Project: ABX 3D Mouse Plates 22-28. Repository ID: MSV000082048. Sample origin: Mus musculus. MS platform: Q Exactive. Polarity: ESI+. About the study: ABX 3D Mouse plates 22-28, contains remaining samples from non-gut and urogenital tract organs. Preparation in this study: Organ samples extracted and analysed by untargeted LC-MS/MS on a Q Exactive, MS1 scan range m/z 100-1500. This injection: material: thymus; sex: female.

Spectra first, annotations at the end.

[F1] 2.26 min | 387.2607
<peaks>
Mz=50.9464; i=4
Mz=54.9070; i=5
Mz=70.0652; i=15; assignment=C4H8N+
Mz=72.0811; i=100; assignment=C4H10N+
Mz=84.0445; i=9; assignment=C4H6NO+
Mz=84.0810; i=8; assignment=C5H10N+
Mz=86.0965; i=30; assignment=C5H12N+
Mz=129.1018; i=11; assignment=C6H13N2O+
Mz=143.1177; i=51; assignment=C7H15N2O+
Mz=171.1128; i=35; assignment=C8H15N2O2+
Mz=185.9293; i=7
Mz=217.1546; i=34; assignment=C10H21N2O3+
</peaks>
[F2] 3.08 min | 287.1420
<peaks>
Mz=67.0547; i=5; assignment=C5H7+
Mz=79.0543; i=7; assignment=C6H7+
Mz=99.0262; i=7; assignment=C5H7S+
Mz=107.0856; i=8; assignment=C8H11+
Mz=109.1011; i=8; assignment=C8H13+
Mz=116.0166; i=6; assignment=C4H6NOS+
Mz=126.1278; i=33; assignment=C8H16N+
Mz=141.0732; i=11; assignment=C8H13S+
Mz=144.0117; i=3; assignment=C5H6NO2S+
Mz=150.1283; i=3; assignment=C10H16N+
Mz=162.0224; i=11; assignment=C5H8NO3S+
Mz=167.0890; i=12; assignment=C10H15S+
Mz=184.1156; i=26; assignment=C10H18NS+
Mz=287.1424; i=100; assignment=precursor
</peaks>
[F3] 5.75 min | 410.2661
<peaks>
Mz=59.9371; i=4
Mz=84.0809; i=13; assignment=C5H10N+
Mz=238.2525; i=100; assignment=C16H32N+
Mz=256.2635; i=50; assignment=C16H34NO+
Mz=392.2573; i=12; assignment=C19H39NO5P+ (H2O lost)
Mz=410.2647; i=9; assignment=precursor
</peaks>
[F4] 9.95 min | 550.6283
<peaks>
Mz=57.0704; i=25; assignment=C4H9+
Mz=60.9640; i=6
Mz=71.0859; i=8; assignment=C5H11+
Mz=79.9278; i=5
Mz=85.1013; i=7; assignment=C6H13+
Mz=95.0858; i=7
Mz=439.1730; i=7
Mz=550.6304; i=100; assignment=precursor
</peaks>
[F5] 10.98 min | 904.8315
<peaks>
Mz=57.0704; i=6; assignment=C4H9+
Mz=67.0546; i=6; assignment=C5H7+
Mz=69.0702; i=19; assignment=C5H9+
Mz=71.0860; i=15; assignment=C5H11+
Mz=79.0544; i=8; assignment=C6H7+
Mz=81.0701; i=25; assignment=C6H9+
Mz=83.0858; i=20; assignment=C6H11+
Mz=95.0854; i=27; assignment=C7H11+
Mz=97.1014; i=8; assignment=C7H13+
Mz=109.1018; i=13; assignment=C8H13+
Mz=121.1010; i=7; assignment=C9H13+
Mz=293.2107; i=100; assignment=C18H29O3+
Mz=294.2149; i=6
Mz=604.5374; i=17
</peaks>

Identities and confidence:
F1 (387.2607): C18H35N4O5+; most likely C18H34N4O5 as [M+H]+. No structure assigned. Class: Polypeptides.
F2 (287.1420): Ion formula probably C13H23N2O3S+. Class: Carboxylic acids and derivatives.
F3 (410.2661): Lipid LPE O-14:1 (C19H40NO6P, [M+H]+); chains and positions are not fixed.
F4 (550.6283): Composition C38H80N+; not identified further. Class: Organonitrogen compounds.
F5 (904.8315): C57H110NO6+; most likely C57H106O6 as [M+NH4]+. No structure assigned. Class: Glycerolipids.
